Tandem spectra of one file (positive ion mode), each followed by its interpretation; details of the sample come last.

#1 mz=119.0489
1) 91.0541:1.00 = C7H7+ loss of CO
2) 119.0490:0.41 = C8H7O+ (precursor)
3) 59.9304:0.18
4) 90.9476:0.08
5) 72.9371:0.04
6) 65.0387:0.03
7) 56.9425:0.03
8) 73.0842:0.02
9) 73.0285:0.02
10) 77.9406:0.01
11) 104.9639:0.01
12) 56.9649:0.01
13) 57.9174:0.01
Assignment: Ion formula C8H7O+; adduct and structure open. Possibly formed in the source. (p = 1.00). Retention 5.2 min.

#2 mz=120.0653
1) 74.0600:1.00 = C3H8NO+ loss of CH2O2
2) 56.0497:0.47 = C3H6N+ loss of CH2O2 + H2O
3) 97.0075:0.39
4) 102.0548:0.26 = C4H8NO2+ loss of H2O
5) 120.0650:0.07 = C4H10NO3+ (precursor)
6) 84.0443:0.06 = C4H6NO+ loss of 2 H2O
7) 92.0572:0.05
8) 102.0136:0.04
9) 78.9969:0.04
10) 96.9410:0.03
11) 116.9513:0.03
12) 60.9382:0.03
13) 92.0496:0.03
14) 95.9513:0.03
15) 91.0543:0.02
16) 94.0583:0.02
17) 55.9127:0.02
Assignment: Ion formula C4H10NO3+; adduct and structure open. Another ion of the same compound would help confirm this. (p = 0.93). Retention 6.2 min.

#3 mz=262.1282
1) 262.1264:1.00 = C11H20NO6+ (precursor)
2) 85.0283:0.32 = C4H5O2+
3) 60.0810:0.11 = C3H10N+
4) 218.1385:0.07 = C10H20NO4+ loss of CO2
5) 203.0543:0.05 = C8H11O6+ loss of C3H9N
6) 144.1012:0.04 = C7H14NO2+
7) 59.0732:0.02
8) 127.0386:0.02 = C6H7O3+
9) 116.0526:0.02
10) 103.0387:0.02 = C4H7O3+
11) 60.0445:0.02 = C2H6NO+
12) 162.0751:0.01 = C6H12NO4+
13) 58.0652:0.01
14) 92.0799:0.01
15) 170.1720:0.01
16) 76.1044:0.01
Assignment: Level 3: CAR 4:1;O2 | C11H19NO6 | [M+H]+. Only the carbons, unsaturation and extra oxygens of the chain are known. Retention 6.2 min.

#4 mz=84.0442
1) 84.0443:1.00 = C4H6NO+ (precursor)
2) 56.0497:0.37 = C3H6N+ loss of CO
3) 81.9116:0.03
4) 69.0414:0.03
Assignment: Ion formula C4H6NO+; adduct and structure open. Possibly formed in the source. (p = 0.98). Retention 5.8 min.

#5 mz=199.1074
1) 199.1074:1.00 = C9H15N2O3+ (precursor)
2) 181.0969:0.44 = C9H13N2O2+ loss of H2O
3) 182.0811:0.10 = C9H12NO3+ loss of NH3
4) 164.0704:0.10 = C9H10NO2+ loss of H2O + NH3
5) 171.0874:0.09
6) 74.0964:0.07 = C4H12N+
7) 136.0757:0.04 = C8H10NO+ loss of CH5NO2
8) 156.0403:0.03
9) 135.0916:0.03 = C8H11N2+ loss of CH2O2 + H2O
10) 163.0863:0.02 = C9H11N2O+ loss of 2 H2O
11) 100.0754:0.02 = C5H10NO+ loss of C4H5NO2
12) 153.1017:0.01
13) 156.0640:0.01
14) 128.0455:0.01
15) 58.0293:0.01
16) 181.0706:0.01
17) 153.0746:0.01
18) 122.0598:0.01
19) 121.0760:0.01
Assignment: Ion formula C9H15N2O3+; adduct and structure open. (p = 0.99). Retention 7.0 min.

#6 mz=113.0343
1) 113.0344:1.00 = C4H5N2O2+ (precursor)
2) 70.0288:0.26 = C3H4NO+ loss of HNCO
3) 96.0079:0.14 = C4H2NO2+ loss of NH3
4) 71.9293:0.05
5) 71.9403:0.05
6) 95.0126:0.04
7) 69.0335:0.04
8) 72.9371:0.03
9) 67.0543:0.03
10) 69.0448:0.03 = C3H5N2+ loss of CO2
11) 95.0238:0.03 = C4H3N2O+ loss of H2O
12) 57.0336:0.02 = C3H5O+ loss of CN2O
13) 95.0491:0.02
14) 90.9475:0.02
15) 89.9509:0.02
16) 53.9393:0.02
17) 67.0179:0.02
18) 96.0442:0.01
19) 70.0652:0.01
20) 68.0456:0.01
21) 104.0808:0.01
22) 108.1402:0.01
23) 57.0371:0.01
Assignment: Ion C4H5N2O2+, likely [M+H]+ of C4H4N2O2; structure open. (p = 0.98). Retention 5.3 min.
Possible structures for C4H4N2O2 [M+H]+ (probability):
Uracil, O=c1cc[nH]c(=O)[nH]1 (49%)
other (51%)

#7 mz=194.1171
1) 194.1172:1.00 = C11H16NO2+ (precursor)
2) 135.0439:0.18 = C8H7O2+ loss of C3H9N
3) 150.0547:0.14 = C8H8NO2+ loss of C3H8
4) 176.0340:0.12
5) 56.0497:0.09 = C3H6N+
6) 58.0653:0.08 = C3H8N+
7) 152.0341:0.05
8) 122.0597:0.05 = C7H8NO+ loss of C4H8O
9) 84.0443:0.05 = C4H6NO+
10) 105.0334:0.04 = C7H5O+ loss of C4H11NO
11) 166.0494:0.03
12) 94.0651:0.03 = C6H8N+
13) 111.0072:0.02
14) 82.0286:0.02 = C4H4NO+
15) 139.0025:0.02
16) 79.0540:0.02 = C6H7+
17) 153.0654:0.02
18) 120.0441:0.01 = C7H6NO+ loss of C4H10O
19) 148.0388:0.01
20) 67.0178:0.01 = C4H3O+
21) 109.0282:0.01 = C6H5O2+ loss of C5H11N
22) 148.0756:0.01 = C9H10NO+ loss of C2H6O
23) 149.0603:0.01 = C9H9O2+ loss of C2H7N
24) 98.0601:0.01 = C5H8NO+ loss of C6H8O
25) 166.0862:0.01 = C9H12NO2+ loss of C2H4
26) 69.0335:0.01 = C4H5O+
27) 124.0391:0.01
28) 110.0599:0.01
Assignment: Ion formula C11H16NO2+; adduct and structure open. Possibly formed in the source. (p = 0.98). Retention 6.9 min.

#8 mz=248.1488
1) 248.1486:1.00 = C11H22NO5+ (precursor)
2) 85.0283:0.43 = C4H5O2+
3) 189.0759:0.14 = C8H13O5+ loss of C3H9N
4) 60.0810:0.09 = C3H10N+
5) 145.0496:0.06 = C6H9O4+
6) 103.0390:0.05 = C4H7O3+
7) 130.0499:0.05 = C5H8NO3+
8) 87.0440:0.04 = C4H7O2+
9) 84.0443:0.04 = C4H6NO+
10) 144.1031:0.03
11) 102.0544:0.03 = C4H8NO2+
12) 67.9882:0.03
Assignment: Lipid: CAR 4:0;O (C11H21NO5, [M+H]+). Only the carbons, unsaturation and extra oxygens of the chain are known. Retention 5.8 min.

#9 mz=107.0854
1) 107.0854:1.00 = C8H11+ (precursor)
2) 91.0540:0.59 = C7H7+ loss of CH4
3) 79.0541:0.52 = C6H7+ loss of C2H4
4) 105.0696:0.34
5) 88.9524:0.10
6) 97.0078:0.09
7) 88.9900:0.05
8) 53.0388:0.04 = C4H5+ loss of C4H6
Assignment: Ion formula C8H11+; adduct and structure open. (p = 1.00). Retention 5.4 min.
Possible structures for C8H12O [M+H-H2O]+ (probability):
2,5-dimethylcyclohexa-2,4-dien-1-ol, CC1=CC=C(C)C(O)C1 (7%)
1,5-dimethylcyclohexa-2,4-dien-1-ol, CC1=CC=CC(C)(O)C1 (6%)
1,4-dimethylcyclohexa-2,4-dien-1-ol, CC1=CCC(C)(O)C=C1 (5%)
other (82%)

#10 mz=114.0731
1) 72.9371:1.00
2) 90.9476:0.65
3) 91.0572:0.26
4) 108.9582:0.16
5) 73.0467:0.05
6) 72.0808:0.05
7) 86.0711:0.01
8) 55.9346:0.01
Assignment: Unknown. Retention 6.0 min.

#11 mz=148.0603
1) 84.0444:1.00 = C4H6NO+ loss of CH2O2 + H2O
2) 102.0549:0.44 = C4H8NO2+ loss of CH2O2
3) 130.0497:0.36 = C5H8NO3+ loss of H2O
4) 148.0600:0.11 = C5H10NO4+ (precursor)
5) 130.0288:0.10
6) 97.0074:0.06
7) 130.0861:0.05
8) 130.0180:0.04
9) 130.0078:0.04
10) 87.9874:0.03
Assignment: Ion formula C5H10NO4+; adduct and structure open. Class: Carboxylic acids and derivatives. Possibly formed in the source. (p = 1.00). Retention 5.6 min.

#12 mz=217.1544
1) 217.1543:1.00 = C10H21N2O3+ (precursor)
2) 100.0755:0.88 = C5H10NO+
3) 116.0703:0.27 = C5H10NO2+
4) 74.0602:0.07 = C3H8NO+
5) 200.1277:0.05 = C10H18NO3+ loss of NH3
6) 84.0445:0.05 = C4H6NO+
7) 86.0347:0.04
8) 140.1066:0.04 = C8H14NO+ loss of C2H7NO2
9) 126.0912:0.04 = C7H12NO+ loss of C3H9NO2
10) 95.0131:0.03
11) 111.0227:0.03
12) 112.0752:0.03
13) 87.9100:0.03
14) 113.0454:0.03
Assignment: Ion C10H21N2O3+, likely [M+H]+ of C10H20N2O3; structure open. Class: Carboxylic acids and derivatives. (p = 0.79). Retention 5.6 min.
Possible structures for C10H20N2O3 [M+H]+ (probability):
2-(5-aminopentanoylamino)-3-methylbutanoic acid, CC(C)C(NC(=O)CCCCN)C(=O)O (22%)
other (78%)

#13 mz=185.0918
1) 185.0919:1.00 = C8H13N2O3+ (precursor)
2) 70.0651:0.42 = C4H8N+
3) 157.0970:0.21 = C7H13N2O2+ loss of CO
4) 60.0446:0.11 = C2H6NO+
5) 167.0812:0.07 = C8H11N2O2+ loss of H2O
6) 137.0708:0.06 = C7H9N2O+ loss of CH4O2
7) 139.0863:0.06 = C7H11N2O+ loss of CH2O2
8) 125.0710:0.05 = C6H9N2O+ loss of C2H4O2
9) 168.0932:0.05
10) 98.0600:0.03 = C5H8NO+ loss of C3H5NO2
11) 136.0618:0.02
12) 140.0711:0.02 = C7H10NO2+ loss of CH3NO
13) 139.0955:0.02
14) 85.0284:0.02 = C4H5O2+
15) 84.0806:0.01
16) 167.1092:0.01
17) 92.0826:0.01
18) 97.0282:0.01
19) 114.0550:0.01
Assignment: Ion formula C8H13N2O3+; adduct and structure open. (p = 1.00). Retention 6.8 min.
Possible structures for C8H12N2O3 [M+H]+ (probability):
O=C1NC(CO)C(=O)N2CCCC12 (47%)
other (53%)

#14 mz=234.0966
1) 130.0498:1.00 = C5H8NO3+
2) 148.0603:0.90 = C5H10NO4+ loss of C4H6O2
3) 102.0548:0.32 = C4H8NO2+
4) 84.0443:0.24 = C4H6NO+
5) 234.0973:0.21 = C9H16NO6+ (precursor)
6) 198.0754:0.21 = C9H12NO4+ loss of 2 H2O
7) 188.0913:0.17 = C8H14NO4+ loss of CH2O2
8) 69.0335:0.15 = C4H5O+
9) 87.0441:0.14 = C4H7O2+
10) 216.0865:0.12 = C9H14NO5+ loss of H2O
11) 114.0550:0.07 = C5H8NO2+
12) 88.0215:0.05
13) 171.0654:0.04 = C8H11O4+ loss of CH5NO2
14) 188.0378:0.04
15) 104.0703:0.04
16) 166.1414:0.03
17) 232.0884:0.03
18) 83.0611:0.03
19) 54.0818:0.02
Assignment: Ion C9H16NO6+, likely [M+H]+ of C9H15NO6; structure open. Class: Carboxylic acids and derivatives. (p = 0.99). Retention 5.7 min.
Possible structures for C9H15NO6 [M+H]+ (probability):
2-(4-hydroxybutanoylamino)pentanedioic acid, O=C(O)CCC(NC(=O)CCCO)C(=O)O (17%)
2-(3-hydroxybutanoylamino)pentanedioic acid, CC(O)CC(=O)NC(CCC(=O)O)C(=O)O (in silico) (5%)
other (78%)

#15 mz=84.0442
1) 84.0443:1.00 = C4H6NO+ (precursor)
2) 56.0497:0.28 = C3H6N+ loss of CO
3) 53.0025:0.01 = C3HO+ loss of CH5N
4) 57.0701:0.01
5) 55.0544:0.01
Assignment: Ion formula C4H6NO+; adduct and structure open. Possibly formed in the source. (p = 0.99). Retention 5.4 min.

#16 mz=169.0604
1) 84.0443:1.00 = C4H6NO+ loss of C3H3NO2
2) 169.0594:0.42 = C7H9N2O3+ (precursor)
3) 141.0654:0.33 = C6H9N2O2+ loss of CO
4) 141.0406:0.24
5) 96.0442:0.15 = C5H6NO+ loss of C2H3NO2
6) 126.0297:0.13
7) 152.0090:0.06
8) 58.0653:0.04
9) 124.0390:0.04 = C6H6NO2+ loss of CH3NO
10) 98.0349:0.03
11) 127.0579:0.03
12) 112.0392:0.03
13) 101.1357:0.03
14) 124.0746:0.03
15) 156.8009:0.03
16) 113.0708:0.03
17) 125.0594:0.02
18) 67.0547:0.02
19) 53.0269:0.02
Assignment: Ion formula C7H9N2O3+; adduct and structure open. (p = 1.00). Retention 5.1 min.
Possible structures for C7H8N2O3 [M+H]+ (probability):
3,7,8,8a-tetrahydro-2H-pyrrolo[1,2-a]pyrazine-1,4,6-trione, O=C1NCC(=O)N2C(=O)CCC12 (13%)
4,7,8,8a-tetrahydropyrrolo[1,2-a]pyrazine-1,3,6-trione, O=C1CN2C(=O)CCC2C(=O)N1 (8%)
other (79%)

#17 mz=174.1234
1) 174.1236:1.00 = C7H16N3O2+ (precursor)
2) 87.0439:0.11 = C4H7O2+ loss of C3H9N3
3) 104.0704:0.10 = C4H10NO2+ loss of C3H6N2
4) 57.0450:0.10 = C2H5N2+
5) 71.0604:0.10 = C3H7N2+
6) 143.0814:0.06 = C6H11N2O2+ loss of CH5N
7) 128.0704:0.03 = C6H10NO2+ loss of CH6N2
8) 125.0708:0.02 = C6H9N2O+ loss of CH7NO
9) 86.0599:0.02 = C4H8NO+ loss of C3H8N2O
10) 88.0867:0.02 = C3H10N3+ loss of C4H6O2
11) 138.0186:0.02
12) 143.0271:0.01
13) 162.1123:0.01
14) 85.0283:0.01 = C4H5O2+ loss of C3H11N3
15) 111.0914:0.01 = C6H11N2+ loss of CH5NO2
16) 58.9953:0.01
17) 161.0373:0.01
18) 128.1064:0.01
Assignment: Ion C7H16N3O2+, likely [M+H]+ of C7H15N3O2; structure open. Class: Carboxylic acids and derivatives. (p = 0.98). Retention 6.9 min.
Possible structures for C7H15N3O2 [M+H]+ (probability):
CN=C(NC)NCCCC(=O)O (in silico) (21%)
other (79%)

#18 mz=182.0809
1) 136.0756:1.00 = C8H10NO+ loss of CH2O2
2) 165.0544:0.69 = C9H9O3+ loss of NH3
3) 123.0439:0.24 = C7H7O2+ loss of C2H5NO
4) 147.0439:0.16 = C9H7O2+ loss of H2O + NH3
5) 182.0809:0.11 = C9H12NO3+ (precursor)
6) 119.0490:0.11 = C8H7O+ loss of CH5NO2
7) 91.0539:0.02 = C7H7+ loss of C2H5NO3
8) 164.0704:0.01
9) 95.0492:0.01 = C6H7O+ loss of C3H5NO2
Assignment: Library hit: Tyrosine; C9H11NO3; [M+H]+; NC(Cc1ccc(O)cc1)C(=O)O. Belongs to Organic acids and derivatives / Carboxylic acids and derivatives. Retention 5.2 min.

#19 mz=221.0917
1) 175.0864:1.00 = C10H11N2O+ loss of CH2O2
2) 221.0919:0.35 = C11H13N2O3+ (precursor)
3) 158.0598:0.17 = C10H8NO+ loss of CH5NO2
4) 130.0648:0.10 = C9H8N+ loss of C2H5NO3
5) 203.0815:0.09 = C11H11N2O2+ loss of H2O
6) 157.0759:0.06 = C10H9N2+ loss of CH2O2 + H2O
7) 204.0655:0.05 = C11H10NO3+ loss of NH3
8) 132.0442:0.03
9) 85.0282:0.02
10) 186.0550:0.02
11) 148.0753:0.01
Assignment: Ion C11H13N2O3+, likely [M+H]+ of C11H12N2O3; structure open. (p = 0.96). Retention 6.9 min.
Possible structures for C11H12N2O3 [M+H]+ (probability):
Oxindolylalanine, NC(CC1C(=O)Nc2ccccc21)C(=O)O (59%)
O=C(O)C1CC2c3ccccc3NOC2N1 (4%)
2-(3-amino-2-oxo-3,4-dihydro-1H-quinolin-4-yl)acetic acid, NC1C(=O)Nc2ccccc2C1CC(=O)O (4%)
O=C(O)C1CC2(O)c3ccccc3NC2N1 (3%)
other (30%)

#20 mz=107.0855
1) 107.0854:1.00 = C8H11+ (precursor)
2) 91.0542:0.58 = C7H7+ loss of CH4
3) 79.0542:0.39 = C6H7+ loss of C2H4
4) 105.0700:0.28
5) 97.0075:0.10
6) 95.0488:0.07
7) 53.0390:0.05 = C4H5+ loss of C4H6
8) 88.9526:0.05
9) 63.9094:0.04
Assignment: Ion formula C8H11+; adduct and structure open. (p = 1.00). Retention 4.9 min.
Possible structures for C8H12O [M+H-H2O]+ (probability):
2,5-dimethylcyclohexa-2,4-dien-1-ol, CC1=CC=C(C)C(O)C1 (7%)
1,5-dimethylcyclohexa-2,4-dien-1-ol, CC1=CC=CC(C)(O)C1 (6%)
1,4-dimethylcyclohexa-2,4-dien-1-ol, CC1=CCC(C)(O)C=C1 (5%)
other (82%)

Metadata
Organism: Homo sapiens
Preparation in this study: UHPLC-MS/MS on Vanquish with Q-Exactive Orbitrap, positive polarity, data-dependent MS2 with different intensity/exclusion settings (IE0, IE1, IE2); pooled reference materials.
Run details: method: LC-MS/MS positive, data-dependent MS2 setting IE2; material: meconium
Title: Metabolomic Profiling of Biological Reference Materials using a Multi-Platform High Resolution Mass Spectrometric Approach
